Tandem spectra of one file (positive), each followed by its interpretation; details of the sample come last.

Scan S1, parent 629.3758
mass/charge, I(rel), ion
89.0600, 17, C4H9O2+
99.0432, 4, C5H7O2+
133.0850, 26, C6H13O3+
177.1100, 14, 
215.1266, 100, C11H19O4+
216.1297, 18, 
241.1399, 8, 
259.1544, 16, C13H23O5+
303.1802, 16, C15H27O6+
393.2022, 4, 
481.2642, 6, C22H41O11+ (C7H16O3 lost)
525.2852, 6, 
569.3123, 6, 
581.8191, 5, 
613.3389, 5, 
626.0117, 8, 
626.3475, 12, 
626.6763, 7, 
Interpretation: C29H57O14+; most likely C29H56O14 as [M+H]+. No structure assigned. It comes off at 4.5 min.
Possible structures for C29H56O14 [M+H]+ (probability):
14% O=C(O)CCCCCCCC(=O)OCCOCCOCCOCCOCCOCCOCCOCCOCCOCCO (in silico)
3% O=C(CCCCCCCC(=O)OCCOCCOCCOCCOCCO)OCCOCCOCCOCCOCCO (in silico)
3% O=C(CCCCCCCC(=O)OCCOCCOCCOCCOCCOCCO)OCCOCCOCCOCCO (in silico)
80% not listed

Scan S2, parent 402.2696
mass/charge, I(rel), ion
59.0496, 4, C3H7O+
87.0419, 3, 
89.0587, 64, C4H9O2+
103.0745, 100, C5H11O2+
104.0783, 5, 
131.0677, 4, 
133.0841, 68, 
134.0880, 6, 
147.1003, 44, 
148.1026, 5, 
177.1113, 24, C8H17O4+
191.1265, 4, 
385.2436, 12, C17H37O9+ (NH3 lost)
Interpretation: Ion formula C17H40NO9+; adduct and structure open. Another ion of the same compound would help confirm this. It comes off at 3.3 min.

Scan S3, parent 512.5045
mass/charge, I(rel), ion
88.0743, 3, 
184.8914, 3, 
228.2319, 6, C14H30NO+
256.2636, 100, C16H34NO+
257.2662, 22, 
274.2739, 10, C16H36NO2+
283.2626, 99, C18H35O2+
284.2641, 14, 
311.2925, 4, 
510.3417, 22, 
510.8471, 12, 
512.5034, 89, C32H66NO3+ (precursor)
Interpretation: Ion formula C32H66NO3+; adduct and structure open. It comes off at 9.0 min.

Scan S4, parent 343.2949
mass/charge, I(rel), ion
95.0850, 11, C7H11+
160.0412, 4, 
183.1722, 9, 
240.2318, 100, C15H30NO+ (C4H9NO2 lost)
241.2343, 25, 
242.2361, 4, 
Interpretation: Ion formula C19H39N2O3+; adduct and structure open. Likely class: Carboxylic acids and derivatives. It comes off at 5.3 min.

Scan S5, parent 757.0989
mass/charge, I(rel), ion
136.0709, 18, C3H10N3O3+
140.0656, 7, 
644.0098, 100, C20H12F2N7O14S+ (C3H12FNO2 lost)
645.0192, 10, 
Interpretation: Formula only (level 4): C23H23F3N8O16S, [M+H]+. It comes off at 1.2 min.

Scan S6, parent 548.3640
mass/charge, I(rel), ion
89.0591, 40, C4H9O2+
128.9832, 4, 
131.0699, 13, C6H11O3+
133.0849, 100, C6H13O3+
134.0916, 4, 
175.0978, 8, 
177.1114, 44, C8H17O4+
221.1368, 5, 
265.1650, 5, C12H25O6+
433.1558, 5, 
459.2810, 6, C20H43O11+ (C4H11NO lost)
503.3055, 32, C22H47O12+ (C2H7N lost)
504.3055, 4, 
545.2648, 4, 
548.3615, 31, C24H54NO12+ (precursor)
Interpretation: C24H54NO12+; most likely C24H50O12 as [M+NH4]+. No structure assigned. It comes off at 3.3 min.
Possible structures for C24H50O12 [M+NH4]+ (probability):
13% CCOCCOCCOCCOCCOCCOCCOCCOCCOCCOCCOCCO (in silico)
87% not listed

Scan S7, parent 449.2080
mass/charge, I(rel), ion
95.0841, 10, 
123.1155, 4, 
130.0292, 4, 
137.1313, 34, C10H17+
138.1357, 7, 
148.0384, 11, C8H6NO2+
149.0221, 12, 
160.0385, 100, C9H6NO2+
161.0430, 4, 
166.0489, 32, C8H8NO3+
174.0526, 4, 
284.1652, 8, C18H22NO2+ (C8H7NO3 lost)
Interpretation: C26H29N2O5+; most likely C26H28N2O5 as [M+H]+. No structure assigned. It comes off at 5.7 min.

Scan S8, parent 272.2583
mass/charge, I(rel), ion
86.0583, 10, 
91.0513, 4, 
95.0895, 3, 
100.0749, 10, 
105.0326, 5, 
106.0846, 4, 
148.0395, 4, 
160.0057, 6, 
165.0836, 5, 
178.0156, 6, 
183.0895, 6, 
196.0252, 12, 
203.9964, 4, 
208.0871, 9, 
222.0851, 5, 
226.0971, 12, 
231.0887, 9, 
235.1055, 7, 
240.0957, 28, 
244.1087, 3, 
249.1004, 5, 
254.0441, 3, 
254.2470, 100, C16H32NO+ (H2O lost)
255.2518, 13, 
256.2625, 11, 
258.1034, 5, 
272.2584, 17, C16H34NO2+ (precursor)
Interpretation: Ion formula C16H34NO2+; adduct and structure open. It comes off at 5.4 min.

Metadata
Source given for the study: Marine Sediment
Mass spectrometer: impact
Material: marine reef sediment
Extract: 50% methanol
Method: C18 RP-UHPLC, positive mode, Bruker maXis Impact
Project: SEED Sediment Samples Dec 2018
Tags: Marine Sediment, Reef, Soil
Accession: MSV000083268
